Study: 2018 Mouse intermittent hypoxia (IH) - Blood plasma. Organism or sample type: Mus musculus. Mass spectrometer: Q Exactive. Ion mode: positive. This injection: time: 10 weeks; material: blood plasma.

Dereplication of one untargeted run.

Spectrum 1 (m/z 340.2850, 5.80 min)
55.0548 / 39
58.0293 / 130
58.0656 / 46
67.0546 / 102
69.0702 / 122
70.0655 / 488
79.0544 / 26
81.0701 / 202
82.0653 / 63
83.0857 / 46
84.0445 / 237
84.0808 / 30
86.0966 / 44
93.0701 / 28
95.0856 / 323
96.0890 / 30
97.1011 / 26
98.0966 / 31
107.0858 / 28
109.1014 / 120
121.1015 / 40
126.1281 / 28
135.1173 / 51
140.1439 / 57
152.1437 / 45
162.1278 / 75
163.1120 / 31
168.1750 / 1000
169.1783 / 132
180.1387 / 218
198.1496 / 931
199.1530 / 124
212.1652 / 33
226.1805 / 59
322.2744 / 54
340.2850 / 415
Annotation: Ion formula C20H38NO3+; adduct and structure open.
Annotated peaks: m/z 58.0293 C2H4NO+; m/z 58.0656 C3H8N+; m/z 67.0546 C5H7+; m/z 69.0702 C5H9+; m/z 70.0655 C4H8N+; m/z 81.0701 C6H9+; m/z 82.0653 C5H8N+; m/z 83.0857 C6H11+; m/z 84.0445 C4H6NO+; m/z 86.0966 C5H12N+; m/z 95.0856 C7H11+; m/z 109.1014 C8H13+; m/z 135.1173 C10H15+; m/z 140.1439 C9H18N+; m/z 152.1437 C10H18N+; m/z 162.1278 C11H16N+; m/z 168.1750 C11H22N+; m/z 180.1387 C11H18NO+; m/z 198.1496 C11H20NO2+; m/z 226.1805 C13H24NO2+; m/z 322.2744 C20H36NO2+ loss of H2O; m/z 340.2850 C20H38NO3+ (precursor)

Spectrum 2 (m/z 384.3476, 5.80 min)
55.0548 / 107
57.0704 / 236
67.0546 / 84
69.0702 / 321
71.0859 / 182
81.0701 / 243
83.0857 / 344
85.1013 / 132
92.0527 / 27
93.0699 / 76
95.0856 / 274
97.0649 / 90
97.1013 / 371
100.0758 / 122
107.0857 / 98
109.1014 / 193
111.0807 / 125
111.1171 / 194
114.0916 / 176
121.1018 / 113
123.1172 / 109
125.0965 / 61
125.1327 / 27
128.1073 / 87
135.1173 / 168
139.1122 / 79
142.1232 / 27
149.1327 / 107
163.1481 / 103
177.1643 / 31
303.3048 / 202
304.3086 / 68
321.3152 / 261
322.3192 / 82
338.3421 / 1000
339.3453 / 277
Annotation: Ion C23H46NO3+, likely [M+H]+ of C23H45NO3; structure open.
Annotated peaks: m/z 55.0548 C4H7+; m/z 57.0704 C4H9+; m/z 67.0546 C5H7+; m/z 69.0702 C5H9+; m/z 71.0859 C5H11+; m/z 81.0701 C6H9+; m/z 83.0857 C6H11+; m/z 85.1013 C6H13+; m/z 93.0699 C7H9+; m/z 95.0856 C7H11+; m/z 97.0649 C6H9O+; m/z 97.1013 C7H13+; m/z 100.0758 C5H10NO+; m/z 107.0857 C8H11+; m/z 109.1014 C8H13+; m/z 111.0807 C7H11O+; m/z 111.1171 C8H15+; m/z 114.0916 C6H12NO+; m/z 121.1018 C9H13+; m/z 123.1172 C9H15+; m/z 125.0965 C8H13O+; m/z 128.1073 C7H14NO+; m/z 135.1173 C10H15+; m/z 139.1122 C9H15O+; m/z 149.1327 C11H17+; m/z 163.1481 C12H19+; m/z 303.3048 C22H39+ loss of CH7NO3; m/z 321.3152 C22H41O+ loss of CH5NO2; m/z 338.3421 C22H44NO+ loss of CH2O2

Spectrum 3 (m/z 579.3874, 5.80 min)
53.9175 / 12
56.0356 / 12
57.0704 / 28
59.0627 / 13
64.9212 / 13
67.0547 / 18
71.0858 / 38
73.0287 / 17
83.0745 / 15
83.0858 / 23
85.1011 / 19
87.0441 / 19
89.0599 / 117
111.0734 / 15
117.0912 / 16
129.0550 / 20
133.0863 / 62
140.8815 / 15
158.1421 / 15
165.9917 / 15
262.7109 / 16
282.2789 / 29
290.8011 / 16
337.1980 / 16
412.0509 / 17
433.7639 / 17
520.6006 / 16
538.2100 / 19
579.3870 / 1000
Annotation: Ion C31H56NaO8+, likely [M+Na]+ of C31H56O8; structure open. This ion alone may not settle the call.
Annotated peaks: m/z 57.0704 C4H9+; m/z 67.0547 C5H7+; m/z 71.0858 C5H11+; m/z 73.0287 C3H5O2+; m/z 83.0858 C6H11+; m/z 85.1011 C6H13+; m/z 87.0441 C4H7O2+; m/z 117.0912 C6H13O2+; m/z 129.0550 C6H9O3+; m/z 337.1980 C17H30NaO5+; m/z 579.3870 C31H56NaO8+ (precursor)

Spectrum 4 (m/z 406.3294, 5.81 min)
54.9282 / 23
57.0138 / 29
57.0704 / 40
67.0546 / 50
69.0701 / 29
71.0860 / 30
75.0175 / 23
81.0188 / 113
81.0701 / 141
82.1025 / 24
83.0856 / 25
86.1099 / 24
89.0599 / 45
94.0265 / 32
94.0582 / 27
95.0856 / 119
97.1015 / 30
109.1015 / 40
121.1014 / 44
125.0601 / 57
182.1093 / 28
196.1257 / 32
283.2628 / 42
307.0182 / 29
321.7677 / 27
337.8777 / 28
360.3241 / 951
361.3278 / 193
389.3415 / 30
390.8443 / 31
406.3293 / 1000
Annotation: Ion C23H45NNaO3+, likely [M+Na]+ of C23H45NO3; structure open. This ion alone may not settle the call.
Annotated peaks: m/z 57.0704 C4H9+; m/z 67.0546 C5H7+; m/z 81.0701 C6H9+; m/z 95.0856 C7H11+; m/z 109.1015 C8H13+; m/z 121.1014 C9H13+; m/z 125.0601 C7H9O2+; m/z 283.2628 C18H35O2+; m/z 360.3241 C22H43NNaO+ loss of CH2O2; m/z 406.3293 C23H45NNaO3+ (precursor)

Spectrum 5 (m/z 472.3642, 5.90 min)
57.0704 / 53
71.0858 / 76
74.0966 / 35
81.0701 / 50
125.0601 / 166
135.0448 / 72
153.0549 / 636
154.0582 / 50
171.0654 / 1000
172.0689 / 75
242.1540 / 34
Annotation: Ion C26H50NO6+, likely [M+NH4]+ of C26H46O6; structure open.
Annotated peaks: m/z 57.0704 C4H9+; m/z 71.0858 C5H11+; m/z 81.0701 C6H9+; m/z 125.0601 C7H9O2+; m/z 135.0448 C8H7O2+; m/z 153.0549 C8H9O3+; m/z 171.0654 C8H11O4+
